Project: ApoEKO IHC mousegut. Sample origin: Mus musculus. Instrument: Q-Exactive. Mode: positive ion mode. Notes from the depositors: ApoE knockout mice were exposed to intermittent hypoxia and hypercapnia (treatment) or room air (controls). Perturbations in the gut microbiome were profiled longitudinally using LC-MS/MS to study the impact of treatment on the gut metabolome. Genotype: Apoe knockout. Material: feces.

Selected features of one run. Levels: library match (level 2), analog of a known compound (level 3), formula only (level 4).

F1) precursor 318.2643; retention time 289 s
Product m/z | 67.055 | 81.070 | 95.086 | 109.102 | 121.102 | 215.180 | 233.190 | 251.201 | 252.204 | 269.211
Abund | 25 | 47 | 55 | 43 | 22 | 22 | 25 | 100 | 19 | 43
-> C17H36NO4+; most likely C17H32O4 as [M+NH4]+. No structure assigned. Class: Fatty Acyls. Confidence 0.98.
Peak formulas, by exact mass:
- 67.055 = C5H7+
- 81.070 = C6H9+
- 95.086 = C7H11+
- 109.102 = C8H13+
- 121.102 = C9H13+
- 215.180 = C16H23+
- 233.190 = C16H25O+ (loss of CH11NO3)
- 251.201 = C16H27O2+ (loss of CH9NO2)
- 269.211 = C16H29O3+ (loss of CH7NO)
Structure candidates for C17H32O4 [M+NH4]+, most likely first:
- methyl 16-hydroxy-9-oxohexadecanoate, COC(=O)CCCCCCCC(=O)CCCCCCCO 0.35
- methyl 16-hydroxy-8-oxohexadecanoate, COC(=O)CCCCCCC(=O)CCCCCCCCO 0.04
- methyl 8-[3-(6-hydroxyhexyl)oxiran-2-yl]octanoate, COC(=O)CCCCCCCC1OC1CCCCCCO 0.04
- none of these 0.57

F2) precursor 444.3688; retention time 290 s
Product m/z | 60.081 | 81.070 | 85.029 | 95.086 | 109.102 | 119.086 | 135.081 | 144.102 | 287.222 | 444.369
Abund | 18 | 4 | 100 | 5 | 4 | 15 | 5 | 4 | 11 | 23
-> Fragments are those of a acylcarnitine. Mass fits CAR 18:0;O, C25H49NO5, as [M+H]+. Only the carbons, unsaturation and extra oxygens of the chain are known.
Peak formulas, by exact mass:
- 60.081 = C3H10N+
- 81.070 = C6H9+
- 85.029 = C4H5O2+
- 95.086 = C7H11+
- 109.102 = C8H13+
- 119.086 = C9H11+
- 135.081 = C9H11O+
- 144.102 = C7H14NO2+
- 287.222 = C16H31O4+
- 444.369 = C25H50NO5+ (precursor)

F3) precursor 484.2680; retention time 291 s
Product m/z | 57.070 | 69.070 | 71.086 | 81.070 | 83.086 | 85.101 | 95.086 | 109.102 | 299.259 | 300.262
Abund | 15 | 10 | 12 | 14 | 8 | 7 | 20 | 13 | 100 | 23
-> Ion formula C21H43NO9P+; adduct and structure open. Class: Glycerophospholipids. Confidence 1.00.
Peak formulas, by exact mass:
- 57.070 = C4H9+
- 69.070 = C5H9+
- 71.086 = C5H11+
- 81.070 = C6H9+
- 83.086 = C6H11+
- 85.101 = C6H13+
- 95.086 = C7H11+
- 109.102 = C8H13+
- 299.259 = C18H35O3+

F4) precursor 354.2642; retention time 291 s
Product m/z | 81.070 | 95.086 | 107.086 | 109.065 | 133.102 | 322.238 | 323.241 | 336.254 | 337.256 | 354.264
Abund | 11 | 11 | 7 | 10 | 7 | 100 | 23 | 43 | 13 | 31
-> Ion formula C20H36NO4+; adduct and structure open. Confidence 1.00.
Peak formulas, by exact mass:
- 81.070 = C6H9+
- 95.086 = C7H11+
- 107.086 = C8H11+
- 109.065 = C7H9O+
- 133.102 = C10H13+
- 322.238 = C19H32NO3+ (loss of CH4O)
- 336.254 = C20H34NO3+ (loss of H2O)
- 354.264 = C20H36NO4+ (precursor)

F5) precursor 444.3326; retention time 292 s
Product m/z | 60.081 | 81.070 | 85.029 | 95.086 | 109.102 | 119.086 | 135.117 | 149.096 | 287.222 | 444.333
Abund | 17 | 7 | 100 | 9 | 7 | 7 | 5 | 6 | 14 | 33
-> Fragments are those of a acylcarnitine. Mass fits CAR 17:1;O2, C24H45NO6, as [M+H]+.
Peak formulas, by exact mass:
- 60.081 = C3H10N+
- 81.070 = C6H9+
- 85.029 = C4H5O2+
- 95.086 = C7H11+
- 109.102 = C8H13+
- 119.086 = C9H11+
- 135.117 = C10H15+
- 149.096 = C10H13O+
- 287.222 = C16H31O4+
- 444.333 = C24H46NO6+ (precursor)

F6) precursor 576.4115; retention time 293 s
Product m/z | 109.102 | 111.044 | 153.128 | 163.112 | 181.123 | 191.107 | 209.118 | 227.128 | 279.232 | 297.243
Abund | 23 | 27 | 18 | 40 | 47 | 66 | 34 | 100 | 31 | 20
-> C30H58NO9+; most likely C30H54O9 as [M+NH4]+. No structure assigned. Confidence 0.98.
Peak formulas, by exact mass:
- 109.102 = C8H13+
- 111.044 = C6H7O2+
- 153.128 = C10H17O+
- 163.112 = C11H15O+
- 181.123 = C11H17O2+
- 191.107 = C12H15O2+
- 209.118 = C12H17O3+
- 227.128 = C12H19O4+
- 279.232 = C18H31O2+
- 297.243 = C18H33O3+

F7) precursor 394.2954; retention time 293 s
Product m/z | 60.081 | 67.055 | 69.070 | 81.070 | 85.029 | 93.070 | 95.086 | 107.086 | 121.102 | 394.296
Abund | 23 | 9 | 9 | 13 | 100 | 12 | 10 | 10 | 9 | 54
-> Ion formula C23H40NO4+; adduct and structure open. Class: Fatty Acyls. Confidence 1.00.
Peak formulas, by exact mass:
- 60.081 = C3H10N+
- 67.055 = C5H7+
- 69.070 = C5H9+
- 81.070 = C6H9+
- 85.029 = C4H5O2+
- 93.070 = C7H9+
- 95.086 = C7H11+
- 107.086 = C8H11+
- 121.102 = C9H13+
- 394.296 = C23H40NO4+ (precursor)

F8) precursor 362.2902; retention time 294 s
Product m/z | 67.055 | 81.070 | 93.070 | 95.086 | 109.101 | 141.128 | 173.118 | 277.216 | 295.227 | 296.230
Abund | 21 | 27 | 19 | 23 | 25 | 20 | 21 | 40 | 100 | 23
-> C19H40NO5+; most likely C19H36O5 as [M+NH4]+. No structure assigned. Class: Fatty Acyls. Confidence 0.94.
Peak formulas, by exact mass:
- 67.055 = C5H7+
- 81.070 = C6H9+
- 93.070 = C7H9+
- 95.086 = C7H11+
- 109.101 = C8H13+
- 141.128 = C9H17O+
- 173.118 = C9H17O3+
- 277.216 = C18H29O2+ (loss of CH11NO3)
- 295.227 = C18H31O3+ (loss of CH9NO2)

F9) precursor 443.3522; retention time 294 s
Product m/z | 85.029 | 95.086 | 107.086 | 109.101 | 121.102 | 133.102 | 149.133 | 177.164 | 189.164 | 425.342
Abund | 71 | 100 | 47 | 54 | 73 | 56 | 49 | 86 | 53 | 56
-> Ion formula C29H47O3+; adduct and structure open. Confidence 1.00.
Peak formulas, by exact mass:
- 85.029 = C4H5O2+
- 95.086 = C7H11+
- 107.086 = C8H11+
- 109.101 = C8H13+
- 121.102 = C9H13+
- 133.102 = C10H13+
- 149.133 = C11H17+
- 177.164 = C13H21+
- 189.164 = C14H21+
- 425.342 = C29H45O2+ (loss of H2O)

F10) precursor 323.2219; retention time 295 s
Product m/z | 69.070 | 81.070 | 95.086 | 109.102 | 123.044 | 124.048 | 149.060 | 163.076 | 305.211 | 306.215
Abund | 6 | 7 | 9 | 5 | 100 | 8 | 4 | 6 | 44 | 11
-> Ion formula C19H31O4+; adduct and structure open. Confidence 1.00.
Peak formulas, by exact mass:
- 69.070 = C5H9+
- 81.070 = C6H9+
- 95.086 = C7H11+
- 109.102 = C8H13+
- 123.044 = C7H7O2+
- 149.060 = C9H9O2+
- 163.076 = C10H11O2+
- 305.211 = C19H29O3+ (loss of H2O)

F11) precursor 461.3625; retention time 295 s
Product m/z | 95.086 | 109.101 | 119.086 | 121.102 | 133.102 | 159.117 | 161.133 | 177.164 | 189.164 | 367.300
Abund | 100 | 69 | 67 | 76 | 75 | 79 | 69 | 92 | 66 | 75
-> Level 3: related to the [M+H-H2O]+ ion of Panaxatriol, CC1(C)CCCC(C)(C2CCC3(C)C2C(O)CC2C4(C)CCC(O)C(C)(C)C4C(O)CC23C)O1, with +O -CH2 (+1.9793 Da). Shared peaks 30, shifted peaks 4. Ion formula C29H49O4+. The link is tentative.
Peak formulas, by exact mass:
- 95.086 = C7H11+
- 109.101 = C8H13+
- 119.086 = C9H11+
- 121.102 = C9H13+
- 133.102 = C10H13+
- 159.117 = C12H15+
- 161.133 = C12H17+
- 177.164 = C13H21+
- 189.164 = C14H21+

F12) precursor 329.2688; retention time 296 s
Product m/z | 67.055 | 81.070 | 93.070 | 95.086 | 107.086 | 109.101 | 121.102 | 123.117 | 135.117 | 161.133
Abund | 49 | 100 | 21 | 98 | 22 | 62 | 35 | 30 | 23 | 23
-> C19H37O4+; most likely C19H36O4 as [M+H]+. No structure assigned. Confidence 0.85.
Peak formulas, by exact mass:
- 67.055 = C5H7+
- 81.070 = C6H9+
- 93.070 = C7H9+
- 95.086 = C7H11+
- 107.086 = C8H11+
- 109.101 = C8H13+
- 121.102 = C9H13+
- 123.117 = C9H15+
- 135.117 = C10H15+
- 161.133 = C12H17+

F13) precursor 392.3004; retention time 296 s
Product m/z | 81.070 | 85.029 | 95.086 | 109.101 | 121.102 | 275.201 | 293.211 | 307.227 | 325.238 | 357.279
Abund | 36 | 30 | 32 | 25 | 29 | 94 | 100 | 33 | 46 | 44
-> C20H42NO6+; most likely C20H38O6 as [M+NH4]+. No structure assigned. Confidence 0.98.
Peak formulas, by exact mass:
- 81.070 = C6H9+
- 85.029 = C4H5O2+
- 95.086 = C7H11+
- 109.101 = C8H13+
- 121.102 = C9H13+
- 275.201 = C18H27O2+
- 293.211 = C18H29O3+ (loss of C2H13NO3)
- 307.227 = C19H31O3+ (loss of CH11NO3)
- 325.238 = C19H33O4+ (loss of CH9NO2)
Structure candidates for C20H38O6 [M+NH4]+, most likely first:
- Dimethyl (+/-)-phloionate, COC(=O)CCCCCCCC(O)C(O)CCCCCCCC(=O)OC 0.20
- none of these 0.80

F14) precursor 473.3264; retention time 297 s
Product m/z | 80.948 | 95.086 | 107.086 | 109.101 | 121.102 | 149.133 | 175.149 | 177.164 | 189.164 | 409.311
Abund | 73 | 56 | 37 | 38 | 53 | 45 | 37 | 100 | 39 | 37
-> C29H45O5+; most likely C29H44O5 as [M+H]+. No structure assigned. Class: Prenol lipids. Confidence 0.97.
Peak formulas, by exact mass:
- 95.086 = C7H11+
- 107.086 = C8H11+
- 109.101 = C8H13+
- 121.102 = C9H13+
- 149.133 = C11H17+
- 175.149 = C13H19+
- 177.164 = C13H21+
- 189.164 = C14H21+
- 409.311 = C28H41O2+ (loss of CH2O2 + H2O)

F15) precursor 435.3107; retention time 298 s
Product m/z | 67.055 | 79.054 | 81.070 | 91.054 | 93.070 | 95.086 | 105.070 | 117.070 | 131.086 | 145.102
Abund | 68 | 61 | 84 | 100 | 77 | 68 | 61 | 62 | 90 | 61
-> Tentative composition C26H43O5+. Confidence 0.79.
Peak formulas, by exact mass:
- 67.055 = C5H7+
- 79.054 = C6H7+
- 81.070 = C6H9+
- 91.054 = C7H7+
- 93.070 = C7H9+
- 95.086 = C7H11+
- 105.070 = C8H9+
- 117.070 = C9H9+
- 131.086 = C10H11+
- 145.102 = C11H13+

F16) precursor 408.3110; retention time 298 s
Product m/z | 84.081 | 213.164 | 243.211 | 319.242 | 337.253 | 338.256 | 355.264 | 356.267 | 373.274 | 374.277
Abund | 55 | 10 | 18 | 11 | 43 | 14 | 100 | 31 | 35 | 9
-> Ion formula C24H42NO4+; adduct and structure open. Confidence 1.00.
Peak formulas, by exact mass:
- 213.164 = C16H21+
- 243.211 = C18H27+
- 319.242 = C24H31+ (loss of H11NO4)
- 337.253 = C24H33O+ (loss of H9NO3)
- 355.264 = C24H35O2+ (loss of 2 H2O + NH3)
- 373.274 = C24H37O3+ (loss of H2O + NH3)

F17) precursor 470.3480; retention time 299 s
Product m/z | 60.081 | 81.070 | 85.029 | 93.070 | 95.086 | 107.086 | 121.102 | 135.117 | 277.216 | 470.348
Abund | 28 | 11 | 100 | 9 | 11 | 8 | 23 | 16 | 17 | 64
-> [M+H]+ of CAR 19:2;O2, C26H47NO6 (rule-based lipid annotation). Only the carbons, unsaturation and extra oxygens of the chain are known.
Peak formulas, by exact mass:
- 60.081 = C3H10N+
- 81.070 = C6H9+
- 85.029 = C4H5O2+
- 93.070 = C7H9+
- 95.086 = C7H11+
- 107.086 = C8H11+
- 121.102 = C9H13+
- 135.117 = C10H15+
- 277.216 = C18H29O2+
- 470.348 = C26H48NO6+ (precursor)

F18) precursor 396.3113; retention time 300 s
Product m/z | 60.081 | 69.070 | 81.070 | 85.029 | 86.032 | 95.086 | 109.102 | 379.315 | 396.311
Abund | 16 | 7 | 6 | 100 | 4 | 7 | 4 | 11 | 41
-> Ion formula C23H42NO4+; adduct and structure open. Confidence 1.00.
Peak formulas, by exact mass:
- 60.081 = C3H10N+
- 69.070 = C5H9+
- 81.070 = C6H9+
- 85.029 = C4H5O2+
- 95.086 = C7H11+
- 109.102 = C8H13+
- 396.311 = C23H42NO4+ (precursor)

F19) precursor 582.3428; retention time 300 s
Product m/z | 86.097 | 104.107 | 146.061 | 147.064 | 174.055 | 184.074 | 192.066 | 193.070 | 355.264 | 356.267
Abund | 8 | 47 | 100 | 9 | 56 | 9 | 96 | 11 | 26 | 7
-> C34H48NO7+; most likely C34H47NO7 as [M+H]+. No structure assigned. Confidence 0.91.
Peak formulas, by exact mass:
- 86.097 = C5H12N+
- 104.107 = C5H14NO+
- 146.061 = C9H8NO+
- 174.055 = C10H8NO2+
- 192.066 = C10H10NO3+
- 355.264 = C24H35O2+
Structure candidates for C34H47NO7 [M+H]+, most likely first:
- CC(CCC(=O)O)C1CCC2C3C(O)CC4CC(OC(=O)CC5C(=O)Nc6ccccc65)CCC4(C)C3CC(O)C12C (in silico) 0.19
- none of these 0.81

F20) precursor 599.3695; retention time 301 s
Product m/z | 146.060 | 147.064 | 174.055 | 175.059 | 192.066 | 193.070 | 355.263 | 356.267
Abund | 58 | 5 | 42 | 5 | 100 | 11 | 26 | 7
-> C34H51N2O7+; most likely C34H47NO7 as [M+NH4]+. No structure assigned. Confidence 0.98.
Peak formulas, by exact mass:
- 146.060 = C9H8NO+
- 174.055 = C10H8NO2+
- 192.066 = C10H10NO3+
- 355.263 = C24H35O2+
Structure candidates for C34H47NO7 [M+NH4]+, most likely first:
- CC(CCC(=O)O)C1CCC2C3C(O)CC4CC(OC(=O)CC5C(=O)Nc6ccccc65)CCC4(C)C3CC(O)C12C (in silico) 0.15
- none of these 0.85

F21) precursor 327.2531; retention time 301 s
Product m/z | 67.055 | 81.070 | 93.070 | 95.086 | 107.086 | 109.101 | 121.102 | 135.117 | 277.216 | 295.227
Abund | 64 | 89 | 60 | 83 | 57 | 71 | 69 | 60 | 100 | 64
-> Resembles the [M+H-H2O]+ spectrum of FA 18:1;O methyl ester (m/z 295.2632); the precursor differs by +O2. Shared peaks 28, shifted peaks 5. Ion formula C19H35O4+. Reads as two more oxygens. The link is tentative.
Peak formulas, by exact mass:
- 67.055 = C5H7+
- 81.070 = C6H9+
- 93.070 = C7H9+
- 95.086 = C7H11+
- 107.086 = C8H11+
- 109.101 = C8H13+
- 121.102 = C9H13+
- 135.117 = C10H15+
- 277.216 = C18H29O2+ (loss of CH6O2)
- 295.227 = C18H31O3+ (loss of CH4O)

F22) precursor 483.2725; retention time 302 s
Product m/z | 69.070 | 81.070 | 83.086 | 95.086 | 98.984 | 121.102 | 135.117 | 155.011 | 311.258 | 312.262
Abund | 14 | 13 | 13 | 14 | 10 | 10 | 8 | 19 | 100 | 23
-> C22H44O9P+; most likely C22H43O9P as [M+H]+. No structure assigned. Class: Glycerophospholipids. Confidence 0.94.
Peak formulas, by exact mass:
- 69.070 = C5H9+
- 81.070 = C6H9+
- 83.086 = C6H11+
- 95.086 = C7H11+
- 98.984 = H4O4P+
- 121.102 = C9H13+
- 135.117 = C10H15+
- 155.011 = C3H8O5P+
- 311.258 = C19H35O3+

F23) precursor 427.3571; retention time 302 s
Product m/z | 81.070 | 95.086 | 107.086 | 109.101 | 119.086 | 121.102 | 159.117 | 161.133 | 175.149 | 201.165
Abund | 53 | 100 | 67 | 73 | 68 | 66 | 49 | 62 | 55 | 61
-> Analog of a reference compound (CC(=CCCC(C)C1CCC2(C)C3=CCC4C(C)(C)C(=O)CCC4(C)C3CCC12C)C(=O)O); mass difference -27.9949, -CO. (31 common, 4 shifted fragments) That gives C29H46O2 ([M+H]+). The scaffold is a hypothesis.
Peak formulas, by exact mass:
- 81.070 = C6H9+
- 95.086 = C7H11+
- 107.086 = C8H11+
- 109.101 = C8H13+
- 119.086 = C9H11+
- 121.102 = C9H13+
- 159.117 = C12H15+
- 161.133 = C12H17+
- 175.149 = C13H19+
- 201.165 = C15H21+

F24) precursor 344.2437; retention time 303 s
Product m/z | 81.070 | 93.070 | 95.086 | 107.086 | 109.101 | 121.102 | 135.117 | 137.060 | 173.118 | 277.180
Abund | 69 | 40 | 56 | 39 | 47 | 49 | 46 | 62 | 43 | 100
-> Tentative composition C18H34NO5+. Confidence 0.80.
Peak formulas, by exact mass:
- 81.070 = C6H9+
- 93.070 = C7H9+
- 95.086 = C7H11+
- 107.086 = C8H11+
- 109.101 = C8H13+
- 121.102 = C9H13+
- 135.117 = C10H15+
- 137.060 = C8H9O2+
- 173.118 = C9H17O3+
- 277.180 = C17H25O3+ (loss of CH9NO2)

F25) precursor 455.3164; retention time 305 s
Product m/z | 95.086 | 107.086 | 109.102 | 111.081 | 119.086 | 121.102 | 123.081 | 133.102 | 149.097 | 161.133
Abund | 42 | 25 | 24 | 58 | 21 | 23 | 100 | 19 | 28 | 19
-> C29H43O4+; most likely C29H42O4 as [M+H]+. No structure assigned. Confidence 0.73.
Peak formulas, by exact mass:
- 95.086 = C7H11+
- 107.086 = C8H11+
- 109.102 = C8H13+
- 111.081 = C7H11O+
- 119.086 = C9H11+
- 121.102 = C9H13+
- 123.081 = C8H11O+
- 133.102 = C10H13+
- 149.097 = C10H13O+
- 161.133 = C12H17+

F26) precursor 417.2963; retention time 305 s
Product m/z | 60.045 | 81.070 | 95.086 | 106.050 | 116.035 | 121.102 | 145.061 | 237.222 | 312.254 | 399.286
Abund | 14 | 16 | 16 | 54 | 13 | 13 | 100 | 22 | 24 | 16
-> C21H41N2O6+; most likely C21H40N2O6 as [M+H]+. No structure assigned. Class: Carboxylic acids and derivatives. Confidence 0.96.
Peak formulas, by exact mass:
- 60.045 = C2H6NO+
- 81.070 = C6H9+
- 95.086 = C7H11+
- 106.050 = C3H8NO3+
- 116.035 = C4H6NO3+
- 121.102 = C9H13+
- 145.061 = C5H9N2O3+
- 237.222 = C16H29O+
- 312.254 = C18H34NO3+
- 399.286 = C21H39N2O5+ (loss of H2O)
Structure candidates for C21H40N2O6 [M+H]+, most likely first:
- CCCCCCCCCCCCCC(O)CC(=O)NCC(=O)NC(CO)C(=O)O (in silico) 0.15
- CC(C)CCCCCCCCCCC(O)CC(=O)NCC(=O)NC(CO)C(=O)O (in silico) 0.06
- none of these 0.79

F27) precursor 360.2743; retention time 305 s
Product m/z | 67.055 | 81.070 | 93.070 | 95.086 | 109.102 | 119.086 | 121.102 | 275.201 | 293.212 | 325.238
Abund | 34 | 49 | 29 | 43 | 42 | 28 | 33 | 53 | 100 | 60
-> C19H38NO5+; most likely C19H34O5 as [M+NH4]+. No structure assigned. Confidence 0.95.
Peak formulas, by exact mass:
- 67.055 = C5H7+
- 81.070 = C6H9+
- 93.070 = C7H9+
- 95.086 = C7H11+
- 109.102 = C8H13+
- 119.086 = C9H11+
- 121.102 = C9H13+
- 275.201 = C18H27O2+ (loss of CH11NO3)
- 293.212 = C18H29O3+ (loss of CH9NO2)
- 325.238 = C19H33O4+ (loss of H2O + NH3)

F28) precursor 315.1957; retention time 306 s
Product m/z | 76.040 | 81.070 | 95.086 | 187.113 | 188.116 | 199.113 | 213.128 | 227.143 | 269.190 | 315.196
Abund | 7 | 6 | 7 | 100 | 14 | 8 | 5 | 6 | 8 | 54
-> [M+H]+ of C20H26O3. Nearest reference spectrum 1,4a-dimethyl-9-oxo-7-propan-2-yl-3,4,10,10a-tetrahydro-2H-phenanthrene-1-carboxylic acid, CC(C)c1ccc2c(c1)C(=O)CC1C(C)(C(=O)O)CCCC21C; the fit is partial, so an isomer is as likely. Class: Prenol lipids.
Peak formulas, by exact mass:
- 81.070 = C6H9+
- 187.113 = C13H15O+
- 199.113 = C14H15O+
- 213.128 = C15H17O+
- 227.143 = C16H19O+ (loss of C4H8O2)
- 269.190 = C19H25O+ (loss of CH2O2)
- 315.196 = C20H27O3+ (precursor)

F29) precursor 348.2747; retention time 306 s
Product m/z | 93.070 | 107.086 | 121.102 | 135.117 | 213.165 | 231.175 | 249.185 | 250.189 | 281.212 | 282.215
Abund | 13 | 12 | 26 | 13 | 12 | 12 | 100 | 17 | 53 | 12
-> C18H38NO5+; most likely C18H34O5 as [M+NH4]+. No structure assigned. Confidence 0.96.
Peak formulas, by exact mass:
- 93.070 = C7H9+
- 107.086 = C8H11+
- 121.102 = C9H13+
- 135.117 = C10H15+
- 231.175 = C16H23O+
- 249.185 = C16H25O2+ (loss of C2H13NO3)
- 281.212 = C17H29O3+ (loss of CH9NO2)
Structure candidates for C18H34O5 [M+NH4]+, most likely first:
- COC(=O)CCCCCCCC(O)CCCCCCC(=O)OC (in silico) 0.11
- COC(=O)CCCCCCCCC(O)CCCCCC(=O)OC (in silico) 0.03
- none of these 0.86

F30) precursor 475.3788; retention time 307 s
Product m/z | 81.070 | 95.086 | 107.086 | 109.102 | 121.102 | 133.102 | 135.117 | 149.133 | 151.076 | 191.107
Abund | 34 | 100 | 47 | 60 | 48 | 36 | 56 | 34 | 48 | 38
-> Ion formula C30H51O4+; adduct and structure open. Class: Prenol lipids. Confidence 1.00.
Peak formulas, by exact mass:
- 81.070 = C6H9+
- 95.086 = C7H11+
- 107.086 = C8H11+
- 109.102 = C8H13+
- 121.102 = C9H13+
- 133.102 = C10H13+
- 135.117 = C10H15+
- 149.133 = C11H17+
- 151.076 = C9H11O2+
- 191.107 = C12H15O2+

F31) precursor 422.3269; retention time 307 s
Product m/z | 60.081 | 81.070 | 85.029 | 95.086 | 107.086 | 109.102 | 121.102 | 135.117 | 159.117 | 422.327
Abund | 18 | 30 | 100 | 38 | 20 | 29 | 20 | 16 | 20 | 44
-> Ion formula C25H44NO4+; adduct and structure open. Class: Fatty Acyls. Confidence 1.00.
Peak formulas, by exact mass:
- 60.081 = C3H10N+
- 81.070 = C6H9+
- 85.029 = C4H5O2+
- 95.086 = C7H11+
- 107.086 = C8H11+
- 109.102 = C8H13+
- 121.102 = C9H13+
- 135.117 = C10H15+
- 159.117 = C12H15+
- 422.327 = C25H44NO4+ (precursor)

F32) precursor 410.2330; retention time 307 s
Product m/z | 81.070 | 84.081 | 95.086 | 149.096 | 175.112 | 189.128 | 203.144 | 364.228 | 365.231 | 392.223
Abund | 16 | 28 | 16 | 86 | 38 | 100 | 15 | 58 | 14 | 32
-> Ion formula C25H32NO4+; adduct and structure open. Confidence 0.98.
Peak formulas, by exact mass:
- 81.070 = C6H9+
- 84.081 = C5H10N+
- 95.086 = C7H11+
- 149.096 = C10H13O+
- 175.112 = C12H15O+
- 189.128 = C13H17O+
- 203.144 = C14H19O+
- 364.228 = C24H30NO2+ (loss of CH2O2)
- 392.223 = C25H30NO3+ (loss of H2O)

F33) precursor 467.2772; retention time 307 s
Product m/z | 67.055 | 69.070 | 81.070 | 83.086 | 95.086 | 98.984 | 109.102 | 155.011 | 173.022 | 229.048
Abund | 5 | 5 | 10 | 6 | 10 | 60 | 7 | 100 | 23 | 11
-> Ion formula C22H44O8P+; adduct and structure open. Class: Glycerophospholipids. Confidence 0.99.
Peak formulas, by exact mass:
- 67.055 = C5H7+
- 69.070 = C5H9+
- 81.070 = C6H9+
- 83.086 = C6H11+
- 95.086 = C7H11+
- 98.984 = H4O4P+
- 109.102 = C8H13+
- 155.011 = C3H8O5P+
- 173.022 = C3H10O6P+
- 229.048 = C6H14O7P+

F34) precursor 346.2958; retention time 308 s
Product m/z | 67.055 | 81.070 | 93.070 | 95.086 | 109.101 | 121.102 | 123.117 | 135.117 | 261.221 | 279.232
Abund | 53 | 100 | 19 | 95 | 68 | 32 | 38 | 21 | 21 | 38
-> C19H40NO4+; most likely C19H36O4 as [M+NH4]+. No structure assigned. Confidence 0.94.
Peak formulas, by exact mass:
- 67.055 = C5H7+
- 81.070 = C6H9+
- 93.070 = C7H9+
- 95.086 = C7H11+
- 109.101 = C8H13+
- 121.102 = C9H13+
- 123.117 = C9H15+
- 135.117 = C10H15+
- 261.221 = C18H29O+ (loss of CH11NO3)
- 279.232 = C18H31O2+ (loss of CH9NO2)

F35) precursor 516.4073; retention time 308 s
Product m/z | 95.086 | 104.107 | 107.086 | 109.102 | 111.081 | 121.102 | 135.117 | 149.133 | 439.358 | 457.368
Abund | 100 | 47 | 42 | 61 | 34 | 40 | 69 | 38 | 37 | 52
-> Tentative composition C32H54NO4+. This ion alone may not settle the call. Confidence 0.82.
Peak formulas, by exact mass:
- 95.086 = C7H11+
- 104.107 = C5H14NO+
- 107.086 = C8H11+
- 109.102 = C8H13+
- 111.081 = C7H11O+
- 121.102 = C9H13+
- 135.117 = C10H15+
- 149.133 = C11H17+
- 439.358 = C30H47O2+ (loss of C2H7NO2)
- 457.368 = C30H49O3+ (loss of C2H5NO)

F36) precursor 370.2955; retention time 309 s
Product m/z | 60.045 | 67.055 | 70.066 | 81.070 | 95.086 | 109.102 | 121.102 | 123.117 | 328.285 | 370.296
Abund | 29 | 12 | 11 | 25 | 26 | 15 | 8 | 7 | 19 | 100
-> Tentative composition C21H40NO4+. Confidence 0.57.
Peak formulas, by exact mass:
- 60.045 = C2H6NO+
- 67.055 = C5H7+
- 70.066 = C4H8N+
- 81.070 = C6H9+
- 95.086 = C7H11+
- 109.102 = C8H13+
- 121.102 = C9H13+
- 123.117 = C9H15+
- 328.285 = C19H38NO3+ (loss of C2H2O)
- 370.296 = C21H40NO4+ (precursor)

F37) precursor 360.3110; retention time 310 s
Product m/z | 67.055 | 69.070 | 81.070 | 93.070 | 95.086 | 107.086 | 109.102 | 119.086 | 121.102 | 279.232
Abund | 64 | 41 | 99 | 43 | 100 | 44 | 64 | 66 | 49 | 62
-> Tentative composition C20H42NO4+. Confidence 0.90.
Peak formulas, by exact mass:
- 67.055 = C5H7+
- 69.070 = C5H9+
- 81.070 = C6H9+
- 93.070 = C7H9+
- 95.086 = C7H11+
- 107.086 = C8H11+
- 109.102 = C8H13+
- 119.086 = C9H11+
- 121.102 = C9H13+
- 279.232 = C18H31O2+ (loss of C2H11NO2)

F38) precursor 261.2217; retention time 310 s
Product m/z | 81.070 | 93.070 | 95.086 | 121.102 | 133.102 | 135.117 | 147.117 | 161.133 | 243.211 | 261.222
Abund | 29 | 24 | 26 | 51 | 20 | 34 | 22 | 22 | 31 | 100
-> Ion formula C18H29O+; adduct and structure open. Confidence 1.00.
Peak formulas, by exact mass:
- 81.070 = C6H9+
- 93.070 = C7H9+
- 95.086 = C7H11+
- 121.102 = C9H13+
- 133.102 = C10H13+
- 135.117 = C10H15+
- 147.117 = C11H15+
- 161.133 = C12H17+
- 243.211 = C18H27+ (loss of H2O)
- 261.222 = C18H29O+ (precursor)
